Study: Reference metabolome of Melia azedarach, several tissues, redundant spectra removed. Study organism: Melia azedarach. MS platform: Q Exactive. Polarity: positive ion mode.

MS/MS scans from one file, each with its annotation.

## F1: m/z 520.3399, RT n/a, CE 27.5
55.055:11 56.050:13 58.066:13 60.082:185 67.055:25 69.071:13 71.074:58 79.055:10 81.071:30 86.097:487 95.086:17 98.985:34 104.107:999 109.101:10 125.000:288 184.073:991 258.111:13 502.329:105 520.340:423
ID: Lipid: LPC 18:2 (C26H50NO7P, [M+H]+).
Peak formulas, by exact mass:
60.082 = C3H10N+
86.097 = C5H12N+
104.107 = C5H14NO+
125.000 = C2H6O4P+
184.073 = C5H15NO4P+
502.329 = C26H49NO6P+ (H2O lost)
520.340 = C26H51NO7P+ precursor

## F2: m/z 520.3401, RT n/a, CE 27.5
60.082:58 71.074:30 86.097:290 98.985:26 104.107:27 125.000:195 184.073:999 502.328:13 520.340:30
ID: Level 3: LPC 18:2 | C26H50NO7P | [M+H]+.
Peak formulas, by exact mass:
60.082 = C3H10N+
86.097 = C5H12N+
125.000 = C2H6O4P+
184.073 = C5H15NO4P+
520.340 = C26H51NO7P+ precursor

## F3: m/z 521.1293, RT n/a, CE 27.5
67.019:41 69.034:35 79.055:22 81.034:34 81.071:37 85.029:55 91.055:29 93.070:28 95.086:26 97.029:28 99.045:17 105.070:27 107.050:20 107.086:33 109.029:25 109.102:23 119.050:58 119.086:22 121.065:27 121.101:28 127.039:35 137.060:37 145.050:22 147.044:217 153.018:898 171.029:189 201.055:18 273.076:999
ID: Ion formula C24H25O13+; adduct and structure open. Likely class: Flavonoids.
Peak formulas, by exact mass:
67.019 = C4H3O+
85.029 = C4H5O2+
119.050 = C8H7O+
147.044 = C9H7O2+
153.018 = C7H5O4+
171.029 = C7H7O5+
273.076 = C15H13O5+

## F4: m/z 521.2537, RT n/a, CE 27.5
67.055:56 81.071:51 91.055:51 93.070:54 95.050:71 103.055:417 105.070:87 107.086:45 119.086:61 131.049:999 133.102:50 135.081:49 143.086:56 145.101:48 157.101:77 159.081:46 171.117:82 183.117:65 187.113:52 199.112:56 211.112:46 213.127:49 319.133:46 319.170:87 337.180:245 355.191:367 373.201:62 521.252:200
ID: Ion formula C31H37O7+; adduct and structure open.
Peak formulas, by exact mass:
67.055 = C5H7+
81.071 = C6H9+
91.055 = C7H7+
93.070 = C7H9+
95.050 = C6H7O+
103.055 = C8H7+
105.070 = C8H9+
107.086 = C8H11+
119.086 = C9H11+
131.049 = C9H7O+
133.102 = C10H13+
135.081 = C9H11O+
143.086 = C11H11+
145.101 = C11H13+
157.101 = C12H13+
159.081 = C11H11O+
171.117 = C13H15+
183.117 = C14H15+
187.113 = C13H15O+
199.112 = C14H15O+
211.112 = C15H15O+
213.127 = C15H17O+
319.133 = C21H19O3+
319.170 = C22H23O2+
337.180 = C22H25O3+
355.191 = C22H27O4+
373.201 = C22H29O5+
521.252 = C31H37O7+ precursor

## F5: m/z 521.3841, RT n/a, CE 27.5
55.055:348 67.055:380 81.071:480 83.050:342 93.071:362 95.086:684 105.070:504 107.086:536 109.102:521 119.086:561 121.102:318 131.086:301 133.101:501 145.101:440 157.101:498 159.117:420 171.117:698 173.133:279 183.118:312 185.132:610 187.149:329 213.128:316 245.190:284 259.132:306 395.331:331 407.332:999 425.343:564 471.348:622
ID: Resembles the [M+H-H2O]+ spectrum of 2alpha,3beta,12alpha,21,24(R),25-Hexahydroxylanost-8-ene (CC(C)(O)C(O)CCC(CO)C1CCC2(C)C3=C(CC(O)C12C)C1(C)CC(O)C(O)C(C)(C)C1CC3, m/z 491.3731); the precursor differs by +CH2O. Ion formula C31H53O6+. The scaffold is a hypothesis.
Peak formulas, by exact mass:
55.055 = C4H7+
67.055 = C5H7+
81.071 = C6H9+
93.071 = C7H9+
95.086 = C7H11+
105.070 = C8H9+
107.086 = C8H11+
109.102 = C8H13+
119.086 = C9H11+
121.102 = C9H13+
131.086 = C10H11+
133.101 = C10H13+
145.101 = C11H13+
157.101 = C12H13+
159.117 = C12H15+
171.117 = C13H15+
173.133 = C13H17+
183.118 = C14H15+
185.132 = C14H17+
187.149 = C14H19+
213.128 = C15H17O+
